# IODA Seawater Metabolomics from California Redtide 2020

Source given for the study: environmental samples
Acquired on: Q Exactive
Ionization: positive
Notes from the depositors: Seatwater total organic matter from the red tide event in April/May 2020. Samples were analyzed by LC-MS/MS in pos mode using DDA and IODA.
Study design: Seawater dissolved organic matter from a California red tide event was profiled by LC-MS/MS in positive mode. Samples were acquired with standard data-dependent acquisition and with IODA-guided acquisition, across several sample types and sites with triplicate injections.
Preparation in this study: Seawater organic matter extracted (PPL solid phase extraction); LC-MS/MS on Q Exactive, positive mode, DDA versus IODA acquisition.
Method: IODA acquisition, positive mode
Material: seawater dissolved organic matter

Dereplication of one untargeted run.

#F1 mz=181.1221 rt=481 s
strong (>30%): 163.1116 [C11H15O+ loss of H2O] 181.1222 [precursor]
medium (5-30%): 93.0703 [C7H9+ loss of C4H8O2] 107.0858 [C8H11+ loss of C3H6O2] 111.0443 [C6H7O2+ loss of C5H10] 121.0650 [C8H9O+ loss of C3H8O] 121.1013 [C9H13+ loss of C2H4O2] 125.0598 [C7H9O2+ loss of C4H8] 135.1168 [C10H15+ loss of CH2O2] 145.1011 [C11H13+ loss of 2 H2O]
Call: Ion formula C11H17O2+; adduct and structure open. Class: Benzofurans. (p = 1.00)

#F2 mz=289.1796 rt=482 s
strong (>30%): 105.0702 [C8H9+ loss of C10H16O3] 107.0495 [C7H7O+ loss of C11H18O2] 107.0858 [C8H11+ loss of C10H14O3] 109.0651 [C7H9O+ loss of C11H16O2] 121.1013 [C9H13+ loss of C9H12O3] 149.0597 [C9H9O2+ loss of C9H16O] 149.0960 [C10H13O+ loss of C8H12O2] 167.1066 [C10H15O2+ loss of C8H10O] 271.1692 [C18H23O2+ loss of H2O] 289.1796 [precursor]
Call: Likely formula C18H24O3 ([M+H]+, ion C18H25O3+). (p = 0.84)

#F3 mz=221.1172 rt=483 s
strong (>30%): 105.0702 [C8H9+ loss of C5H8O3] 119.0857 [C9H11+ loss of C4H6O3] 133.1012 [C10H13+ loss of C3H4O3] 143.0855 [C11H11+ loss of C2H6O3] 147.0804 [C10H11O+ loss of C3H6O2] 161.0960 [C11H13O+ loss of C2H4O2] 189.0909 [C12H13O2+ loss of CH4O] 221.1169 [precursor]
medium (5-30%): 133.0648 [C9H9O+ loss of C4H8O2] 179.1063 [C11H15O2+ loss of C2H2O]
Call: Ion formula C13H17O3+; adduct and structure open. (p = 1.00)

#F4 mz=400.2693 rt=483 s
strong (>30%): 79.0549 [C6H7+] 81.0705 [C6H9+] 91.0547 [C7H7+] 93.0703 [C7H9+] 105.0702 [C8H9+] 109.0651 [C7H9O+] 119.0857 [C9H11+] 131.0856 [C10H11+] 133.1012 [C10H13+] 137.0597 [C8H9O2+]
Call: Ion formula C21H38NO6+; adduct and structure open. (p = 0.97)

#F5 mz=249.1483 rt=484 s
strong (>30%): 95.0496 [C6H7O+ loss of C9H14O2] 105.0702 [C8H9+ loss of C7H12O3] 119.0857 [C9H11+ loss of C6H10O3] 143.0856 [C11H11+ loss of C4H10O3] 175.0754 [C11H11O2+ loss of C4H10O] 185.1325 [C14H17+ loss of CH2O2 + H2O] 189.1274 [C13H17O+ loss of C2H4O2] 213.1273 [C15H17O+ loss of 2 H2O] 231.1378 [C15H19O2+ loss of H2O] 249.1484 [precursor]
Call: Likely formula C15H20O3 ([M+H]+, ion C15H21O3+). (p = 0.91)

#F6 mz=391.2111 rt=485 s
strong (>30%): 83.0497 [C5H7O+] 87.0445 [C4H7O2+] 101.0601 [C5H9O2+] 115.0756 [C6H11O2+] 149.0233 [C8H5O3+] 391.2102 [precursor]
medium (5-30%): 91.0546 [C7H7+] 119.0705 [C5H11O3+] 155.0703 [C8H11O3+] 169.0861 [C9H13O3+]
Call: Level 4: C22H31O6+.

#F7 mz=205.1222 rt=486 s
strong (>30%): 85.0289 [C4H5O2+ loss of C9H12] 145.1011 [C11H13+ loss of C2H4O2] 149.0597 [C9H9O2+ loss of C4H8] 205.1222 [precursor]
medium (5-30%): 117.0701 [C9H9+ loss of C4H8O2] 119.0857 [C9H11+ loss of C4H6O2] 131.0856 [C10H11+ loss of C3H6O2] 145.0647 [C10H9O+ loss of C3H8O] 159.1167 [C12H15+ loss of CH2O2] 187.1117 [C13H15O+ loss of H2O]
Call: Ion formula C13H17O2+; adduct and structure open. (p = 1.00)

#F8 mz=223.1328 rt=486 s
strong (>30%): 83.0861 [C6H11+ loss of C7H8O3] 85.0290 [C4H5O2+ loss of C9H14O] 107.0858 [C8H11+ loss of C5H8O3] 121.1013 [C9H13+ loss of C4H6O3] 125.0962 [C8H13O+ loss of C5H6O2] 145.1012 [C11H13+ loss of C2H6O3] 163.1117 [C11H15O+ loss of C2H4O2] 181.1223 [C11H17O2+ loss of C2H2O] 223.1321 [precursor]
medium (5-30%): 191.1066 [C12H15O2+ loss of CH4O]
Call: Ion formula C13H19O3+; adduct and structure open. (p = 1.00)

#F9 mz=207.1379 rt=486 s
strong (>30%): 85.0289 [C4H5O2+ loss of C9H14] 105.0702 [C8H9+ loss of C5H10O2] 119.0857 [C9H11+ loss of C4H8O2] 147.0804 [C10H11O+ loss of C3H8O] 147.1168 [C11H15+ loss of C2H4O2] 156.0933 [C12H12+•] 171.1167 [C13H15+ loss of 2 H2O] 189.1273 [C13H17O+ loss of H2O] 207.1378 [precursor]
medium (5-30%): 165.0462
Call: Ion formula C13H19O2+; adduct and structure open. (p = 0.99)

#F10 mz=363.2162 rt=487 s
strong (>30%): 79.0548 [C6H7+] 81.0704 [C6H9+] 91.0547 [C7H7+] 101.0601 105.0702 [C8H9+] 109.0651 [C7H9O+] 129.0548 131.0856 [C10H11+] 147.0804 [C10H11O+] 363.2148 [precursor]
Call: C21H30O5, [M+H]+: Hydrocortisone or an isomer (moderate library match). C1(O)(C(=O)CO)CCC2C3CCC4=CC(=O)CCC4(C)C3C(O)CC21C. Belongs to Steroids and steroid derivatives.

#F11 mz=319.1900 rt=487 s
strong (>30%): 79.0548 [C6H7+] 81.0704 [C6H9+] 91.0547 [C7H7+] 93.0703 [C7H9+] 95.0859 [C7H11+] 105.0702 [C8H9+] 109.0651 [C7H9O+] 117.0701 [C9H9+] 131.0855 [C10H11+ loss of C9H16O4] 319.1900 [precursor]
Call: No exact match. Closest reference: 4-Androsten-11beta-ol-3,17-dione, CC12CC(O)C3C(CCC4=CC(=O)CCC43C)C1CCC2=O ([M+H]+ 303.1955), shifted by +15.9949 (+O). (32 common, 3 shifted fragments) Likely C19H26O4, observed as [M+H]+. The link is tentative.

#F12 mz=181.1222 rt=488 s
strong (>30%): 163.1116 [C11H15O+ loss of H2O] 181.1221 [precursor]
medium (5-30%): 93.0703 [C7H9+ loss of C4H8O2] 107.0495 [C7H7O+ loss of C4H10O] 107.0858 [C8H11+ loss of C3H6O2] 121.0650 [C8H9O+ loss of C3H8O] 121.1013 [C9H13+ loss of C2H4O2] 125.0598 [C7H9O2+ loss of C4H8] 135.1168 [C10H15+ loss of CH2O2] 145.1011 [C11H13+ loss of 2 H2O]
Call: Ion formula C11H17O2+; adduct and structure open. Class: Benzofurans. (p = 1.00)

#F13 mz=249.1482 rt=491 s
strong (>30%): 105.0702 [C8H9+ loss of C7H12O3] 119.0857 [C9H11+ loss of C6H10O3] 123.0806 [C8H11O+ loss of C7H10O2] 165.0911 [C10H13O2+ loss of C5H8O] 189.1273 [C13H17O+ loss of C2H4O2] 231.1378 [C15H19O2+ loss of H2O] 249.1486 [precursor]
medium (5-30%): 91.0547 [C7H7+ loss of C8H14O3] 171.1169 [C13H15+ loss of C2H6O3] 175.0754 [C11H11O2+ loss of C4H10O]
Call: Ion formula C15H21O3+; adduct and structure open. Class: Prenol lipids. (p = 1.00)

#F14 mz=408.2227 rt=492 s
strong (>30%): 83.0497 [C5H7O+] 87.0446 [C4H7O2+] 101.0601 [C5H9O2+] 119.0705 [C5H11O3+] 155.0703 [C8H11O3+]
medium (5-30%): 115.0756 [C6H11O2+] 169.0860 [C9H13O3+] 173.0810 [C8H13O4+] 187.0965 [C9H15O4+] 205.1069 [C9H17O5+]
Call: Likely formula C18H30O9 ([M+NH4]+, ion C18H34NO9+). Class: Carboxylic acids and derivatives. (p = 0.98)

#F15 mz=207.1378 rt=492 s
strong (>30%): 91.0547 [C7H7+ loss of C6H12O2] 105.0702 [C8H9+ loss of C5H10O2] 119.0857 [C9H11+ loss of C4H8O2] 133.1012 [C10H13+ loss of C3H6O2] 147.1168 [C11H15+ loss of C2H4O2] 171.1167 [C13H15+ loss of 2 H2O] 175.1116 [C12H15O+ loss of CH4O] 207.1378 [precursor]
medium (5-30%): 147.0804 [C10H11O+ loss of C3H8O] 189.1272 [C13H17O+ loss of H2O]
Call: Ion formula C13H19O2+; adduct and structure open. (p = 1.00)

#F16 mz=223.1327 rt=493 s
strong (>30%): 85.0289 [C4H5O2+ loss of C9H14O] 107.0858 [C8H11+ loss of C5H8O3] 121.1013 [C9H13+ loss of C4H6O3] 125.0962 [C8H13O+ loss of C5H6O2] 145.1012 [C11H13+ loss of C2H6O3] 149.0961 [C10H13O+ loss of C3H6O2] 163.1117 [C11H15O+ loss of C2H4O2] 181.1222 [C11H17O2+ loss of C2H2O] 191.1066 [C12H15O2+ loss of CH4O] 223.1320 [precursor]
Call: Ion formula C13H19O3+; adduct and structure open. (p = 1.00)

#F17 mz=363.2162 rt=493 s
strong (>30%): 79.0548 [C6H7+] 81.0704 [C6H9+] 91.0547 [C7H7+] 93.0704 [C7H9+] 105.0702 [C8H9+] 109.0651 [C7H9O+] 119.0857 [C9H11+] 121.0650 [C8H9O+] 131.0856 [C10H11+] 363.2148 [precursor]
Call: Likely formula C21H30O5 ([M+H]+, ion C21H31O5+). (p = 0.75)

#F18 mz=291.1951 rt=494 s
strong (>30%): 109.0287 [C6H5O2+ loss of C12H22O] 111.0807 [C7H11O+ loss of C11H16O2] 135.0805 [C9H11O+ loss of C9H16O2] 151.0753 [C9H11O2+ loss of C9H16O] 189.1273 [C13H17O+ loss of C5H10O2] 207.1379 [C13H19O2+ loss of C5H8O] 233.1535 [C15H21O2+ loss of C3H6O] 291.1949 [precursor]
medium (5-30%): 95.0860 [C7H11+ loss of C11H16O3] 123.0806 [C8H11O+ loss of C10H16O2]
Call: Ion formula C18H27O3+; adduct and structure open. (p = 0.99)

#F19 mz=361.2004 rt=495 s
strong (>30%): 79.0548 [C6H7+] 81.0705 [C6H9+] 91.0547 [C7H7+] 93.0704 [C7H9+] 105.0702 [C8H9+] 109.0651 [C7H9O+] 117.0701 [C9H9+] 119.0857 [C9H11+] 131.0856 [C10H11+] 361.2007 [precursor]
Call: Ion formula C21H29O5+; adduct and structure open. (p = 1.00)

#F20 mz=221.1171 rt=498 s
strong (>30%): 147.0804 [C10H11O+ loss of C3H6O2] 161.0960 [C11H13O+ loss of C2H4O2]
medium (5-30%): 91.0547 [C7H7+ loss of C6H10O3] 105.0702 [C8H9+ loss of C5H8O3] 119.0857 [C9H11+ loss of C4H6O3] 133.0649 133.1012 [C10H13+ loss of C3H4O3] 143.0855 [C11H11+ loss of C2H6O3] 189.0909 [C12H13O2+ loss of CH4O] 221.1167 [precursor]
Call: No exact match. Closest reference: Methyl jasmonate, CCC=CCC1C(=O)CCC1CC(=O)OC ([M+H]+ 225.1485), shifted by -4.0313 (-H4). 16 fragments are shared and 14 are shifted. Ion C13H17O3+, neutral C13H16O3. The scaffold is a hypothesis.

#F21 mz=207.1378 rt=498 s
strong (>30%): 207.1378 [precursor]
medium (5-30%): 85.0289 [C4H5O2+ loss of C9H14] 91.0547 [C7H7+ loss of C6H12O2] 105.0702 [C8H9+ loss of C5H10O2] 119.0857 [C9H11+ loss of C4H8O2] 123.1169 [C9H15+ loss of C4H4O2] 133.1012 [C10H13+ loss of C3H6O2] 147.0804 [C10H11O+ loss of C3H8O] 147.1167 [C11H15+ loss of C2H4O2] 189.1273 [C13H17O+ loss of H2O]
Call: Ion formula C13H19O2+; adduct and structure open. (p = 1.00) Possibly an in-source product of F18.

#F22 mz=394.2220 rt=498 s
strong (>30%): 219.1013 [C13H15O3+ loss of C8H17NO3] 259.1326 [C16H19O3+ loss of C5H13NO3] 261.1118 [C15H17O4+ loss of C6H15NO2] 285.1482 [C18H21O3+ loss of C3H11NO3] 287.1274 303.1587 [C18H23O4+ loss of C3H9NO2] 345.1692 [C20H25O5+ loss of CH7NO]
medium (5-30%): 231.1014 [C14H15O3+ loss of C7H17NO3] 233.1168 [C14H17O3+ loss of C7H15NO3] 257.1533 [C17H21O2+ loss of C4H11NO4]
Call: Likely formula C21H28O6 ([M+NH4]+, ion C21H32NO6+). (p = 0.98)

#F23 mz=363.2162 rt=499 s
strong (>30%): 79.0549 [C6H7+] 81.0705 [C6H9+] 91.0547 [C7H7+] 93.0704 [C7H9+] 105.0702 [C8H9+] 109.0651 [C7H9O+] 119.0857 [C9H11+] 121.0650 [C8H9O+] 137.0597 [C8H9O2+] 363.2155 [precursor]
Call: Likely formula C21H30O5 ([M+H]+, ion C21H31O5+). (p = 0.75)

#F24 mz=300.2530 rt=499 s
strong (>30%): 104.1073 [C5H14NO+ loss of C12H20O2] 282.2425 [C17H32NO2+ loss of H2O] 300.2531 [precursor]
medium (5-30%): 81.0704 [C6H9+] 86.0969 [C5H12N+] 87.0809 [C5H11O+] 95.0860 [C7H11+] 112.0759 [C6H10NO+ loss of C11H24O2] 161.1324 [C12H17+ loss of C5H17NO3] 264.2320 [C17H30NO+ loss of 2 H2O]
Call: Likely formula C17H33NO3 ([M+H]+, ion C17H34NO3+). (p = 0.93)

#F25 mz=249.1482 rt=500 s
strong (>30%): 91.0547 [C7H7+ loss of C8H14O3] 105.0702 [C8H9+ loss of C7H12O3] 119.0857 [C9H11+ loss of C6H10O3] 147.0805 [C10H11O+ loss of C5H10O2] 165.0910 [C10H13O2+ loss of C5H8O] 171.1168 [C13H15+ loss of C2H6O3] 189.0910 [C12H13O2+ loss of C3H8O] 189.1273 [C13H17O+ loss of C2H4O2] 231.1378 [C15H19O2+ loss of H2O] 249.1480 [precursor]
Call: Ion formula C15H21O3+; adduct and structure open. Class: Prenol lipids. (p = 1.00)

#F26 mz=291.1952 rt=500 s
strong (>30%): 111.0806 [C7H11O+ loss of C11H16O2] 151.0752 [C9H11O2+ loss of C9H16O] 189.1272 [C13H17O+ loss of C5H10O2] 207.1378 [C13H19O2+ loss of C5H8O] 291.1947 [precursor]
medium (5-30%): 93.0703 [C7H9+ loss of C11H18O3] 95.0859 [C7H11+ loss of C11H16O3] 123.0805 [C8H11O+ loss of C10H16O2] 135.0804 [C9H11O+ loss of C9H16O2] 197.1169 [C11H17O3+ loss of C7H10]
Call: Ion formula C18H27O3+; adduct and structure open. (p = 0.99)

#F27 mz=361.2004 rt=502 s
strong (>30%): 79.0548 [C6H7+] 81.0705 [C6H9+] 91.0547 [C7H7+] 93.0704 [C7H9+] 105.0702 [C8H9+] 109.0651 [C7H9O+] 117.0701 [C9H9+] 131.0857 [C10H11+] 145.1012 [C11H13+] 361.1994 [precursor]
Call: Ion formula C21H29O5+; adduct and structure open. (p = 1.00)

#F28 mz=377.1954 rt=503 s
strong (>30%): 219.1013 [C13H15O3+ loss of C8H14O3] 259.1326 [C16H19O3+ loss of C5H10O3] 261.1119 [C15H17O4+ loss of C6H12O2] 285.1481 [C18H21O3+ loss of C3H8O3] 287.1275 [C17H19O4+ loss of C4H10O2] 303.1588 [C18H23O4+ loss of C3H6O2] 345.1692 [C20H25O5+ loss of CH4O]
medium (5-30%): 231.1013 [C14H15O3+ loss of C7H14O3] 233.1168 [C14H17O3+ loss of C7H12O3] 377.1936 [precursor]
Call: Ion formula C21H29O6+; adduct and structure open. (p = 1.00)

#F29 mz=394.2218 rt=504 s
strong (>30%): 259.1326 [C16H19O3+ loss of C5H13NO3] 261.1119 [C15H17O4+ loss of C6H15NO2] 285.1483 [C18H21O3+ loss of C3H11NO3] 287.1275 303.1588 [C18H23O4+ loss of C3H9NO2] 345.1693 [C20H25O5+ loss of CH7NO]
medium (5-30%): 219.1014 [C13H15O3+ loss of C8H17NO3] 231.1015 [C14H15O3+ loss of C7H17NO3] 233.1168 [C14H17O3+ loss of C7H15NO3] 327.1587 [C20H23O4+ loss of CH9NO2]
Call: Likely formula C21H28O6 ([M+NH4]+, ion C21H32NO6+). (p = 0.98)

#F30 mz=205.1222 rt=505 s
strong (>30%): 131.0856 [C10H11+ loss of C3H6O2] 145.1012 [C11H13+ loss of C2H4O2] 159.1168 [C12H15+ loss of CH2O2] 205.1223 [precursor]
medium (5-30%): 91.0547 [C7H7+ loss of C6H10O2] 117.0701 [C9H9+ loss of C4H8O2] 149.0597 [C9H9O2+ loss of C4H8] 173.0961 [C12H13O+ loss of CH4O] 177.1273 [C12H17O+ loss of CO] 187.1117 [C13H15O+ loss of H2O]
Call: Ion formula C13H17O2+; adduct and structure open. (p = 1.00)

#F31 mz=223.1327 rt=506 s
strong (>30%): 107.0858 [C8H11+ loss of C5H8O3] 121.1013 [C9H13+ loss of C4H6O3] 145.1012 [C11H13+ loss of C2H6O3] 149.0961 [C10H13O+ loss of C3H6O2] 163.1117 [C11H15O+ loss of C2H4O2] 191.1066 [C12H15O2+ loss of CH4O] 223.1317 [precursor]
medium (5-30%): 93.0703 [C7H9+ loss of C6H10O3] 121.0650 [C8H9O+ loss of C5H10O2] 205.1222 [C13H17O2+ loss of H2O]
Call: Level 3: related to the [M+H-H2O]+ ion of Dihydroartemisinin, CC1CCC2C(C)C(O)OC3OC4(C)CCC1C32OO4, with -C2H4O (-44.0262 Da). (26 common, 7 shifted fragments) That gives C13H19O3+. The link is tentative.

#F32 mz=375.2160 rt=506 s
strong (>30%): 79.0548 [C6H7+] 81.0705 [C6H9+] 91.0547 [C7H7+] 93.0704 [C7H9+] 105.0702 [C8H9+] 109.0651 [C7H9O+] 119.0858 [C9H11+] 131.0856 [C10H11+] 375.2151 [precursor]
medium (5-30%): 107.0495 [C7H7O+]
Call: Ion formula C22H31O5+; adduct and structure open. (p = 1.00)

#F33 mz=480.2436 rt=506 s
strong (>30%): 87.0446 [C4H7O2+] 155.0702 [C8H11O3+]
medium (5-30%): 101.0601 [C5H9O2+] 119.0705 [C5H11O3+] 173.0809 [C8H13O4+] 187.0965 [C9H15O4+] 205.1070 [C9H17O5+] 241.1067 [C12H17O5+] 259.1175 [C12H19O6+] 291.1437 [C13H23O7+ loss of C8H15NO4]
Call: Likely formula C21H34O11 ([M+NH4]+, ion C21H38NO11+). Class: Carboxylic acids and derivatives. (p = 0.99).
Structure candidates for C21H34O11 [M+NH4]+, most likely first: COC(=O)CC(C)OC(=O)CC(C)OC(=O)CC(C)OC(=O)CC(C)OC(=O)CC(C)O (in silico) 0.18; something else 0.82

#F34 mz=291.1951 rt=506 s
strong (>30%): 111.0807 [C7H11O+ loss of C11H16O2] 123.0806 [C8H11O+ loss of C10H16O2] 151.0753 [C9H11O2+ loss of C9H16O] 189.1273 [C13H17O+ loss of C5H10O2] 207.1379 [C13H19O2+ loss of C5H8O] 291.1949 [precursor]
medium (5-30%): 81.0705 [C6H9+] 93.0704 [C7H9+ loss of C11H18O3] 95.0860 [C7H11+ loss of C11H16O3] 135.0805 [C9H11O+ loss of C9H16O2]
Call: Ion formula C18H27O3+; adduct and structure open. (p = 0.99)

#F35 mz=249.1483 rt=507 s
strong (>30%): 105.0702 [C8H9+ loss of C7H12O3] 119.0857 [C9H11+ loss of C6H10O3] 129.0699 [C10H9+ loss of C5H12O3] 143.0855 [C11H11+ loss of C4H10O3] 171.1167 [C13H15+ loss of C2H6O3] 189.0910 [C12H13O2+ loss of C3H8O] 189.1272 [C13H17O+ loss of C2H4O2] 217.1220 [C14H17O2+ loss of CH4O] 231.1377 [C15H19O2+ loss of H2O] 249.1479 [precursor]
Call: Ion formula C15H21O3+; adduct and structure open. Class: Prenol lipids. (p = 1.00)

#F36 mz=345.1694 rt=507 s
strong (>30%): 81.0705 [C6H9+] 105.0702 [C8H9+] 107.0858 [C8H11+] 109.0651 [C7H9O+] 119.0857 [C9H11+] 219.1012 [C13H15O3+ loss of C7H10O2] 242.2385 259.1315 287.1277 [C17H19O4+ loss of C3H6O] 345.1684 [precursor]
Call: Ion formula C20H25O5+; adduct and structure open. (p = 1.00)

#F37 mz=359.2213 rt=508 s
strong (>30%): 79.0548 [C6H7+] 81.0704 [C6H9+] 91.0547 [C7H7+] 93.0704 [C7H9+] 105.0702 [C8H9+] 107.0859 [C8H11+] 117.0701 [C9H9+] 119.0857 [C9H11+] 131.0856 [C10H11+] 133.1012 [C10H13+]
Call: Likely formula C22H30O4 ([M+H]+, ion C22H31O4+). (p = 0.96).
Structure candidates for C22H30O4 [M+H]+, most likely first: Canrenoic acid, CC12CCC(=O)C=C1C=CC1C2CCC2(C)C1CCC2(O)CCC(=O)O 0.24; 13-epi-13-J4-NeuroP, CCC1C(=O)C=CC1C=CC(O)CC=CCC=CCC=CCCC(=O)O 0.04; something else 0.72

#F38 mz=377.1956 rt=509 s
strong (>30%): 287.1276 [C17H19O4+ loss of C4H10O2] 303.1588 [C18H23O4+ loss of C3H6O2] 345.1693 [C20H25O5+ loss of CH4O]
medium (5-30%): 191.0703 [C11H11O3+ loss of C10H18O3] 219.1011 [C13H15O3+ loss of C8H14O3] 259.1326 [C16H19O3+ loss of C5H10O3] 261.1119 [C15H17O4+ loss of C6H12O2] 261.1481 [C16H21O3+ loss of C5H8O3] 285.1483 [C18H21O3+ loss of C3H8O3] 377.1935 [precursor]
Call: Likely formula C21H28O6 ([M+H]+, ion C21H29O6+). (p = 0.85)
